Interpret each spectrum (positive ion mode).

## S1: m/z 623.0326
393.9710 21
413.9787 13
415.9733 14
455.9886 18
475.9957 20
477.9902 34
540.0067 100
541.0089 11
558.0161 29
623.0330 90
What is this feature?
No confident match or formula. RT = 8.7 min

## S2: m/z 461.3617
149.0594 84 C9H9O2+
150.0637 11
165.0562 5
167.0691 6 C9H11O3+
177.0542 53 C10H9O3+
179.0695 37 C10H11O3+
191.1064 9 C12H15O2+
195.0651 100 C10H11O4+
196.0695 14
219.1005 9 C13H15O3+
Best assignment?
Ion formula C29H49O4+; adduct and structure open. Class: Prenol lipids. (p = 0.98). RT = 8.7 min

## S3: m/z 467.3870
133.1006 47
135.1168 53 C10H15+
147.1165 54
149.1325 45 C11H17+
161.1317 52 C12H17+
187.1491 50
189.1636 100 C14H21+
191.1793 48 C14H23+
201.1638 44 C15H21+
203.1802 60 C15H23+
What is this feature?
Ion formula C32H51O2+; adduct and structure open. Class: Prenol lipids. (p = 1.00). RT = 9.0 min

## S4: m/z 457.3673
95.0859 25 C7H11+
109.1011 39 C8H13+
149.1322 31 C11H17+
163.1468 27
179.1431 26 C12H19O+
191.1428 76 C13H19O+
205.1962 37
219.2117 51
397.3480 100 C28H45O+ (loss of C2H4O2)
398.3533 27
Which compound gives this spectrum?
Ion C30H49O3+, likely [M+H]+ of C30H48O3; structure open. (p = 0.97). RT = 9.0 min

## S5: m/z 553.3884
269.0813 4 C16H13O4+
287.0908 100 C16H15O5+
288.0942 17
535.3760 7 C35H51O4+ (loss of H2O)
536.3807 4
550.6351 5
551.6277 3
553.3871 62 C35H53O5+ precursor
Which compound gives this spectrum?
Ion formula C35H53O5+; adduct and structure open. Class: Prenol lipids. (p = 0.96). RT = 9.1 min

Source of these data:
Species: Atta texana
MS platform: maXis
Run details: method: C18 reversed phase LC, maXis Q-TOF, ESI positive; extract: dichloromethane-methanol (2:1); setting: fungus garden layer C; material: fungus garden
Study: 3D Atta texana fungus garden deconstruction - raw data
Keywords: Atta texana, Fungus-growing Atta texana
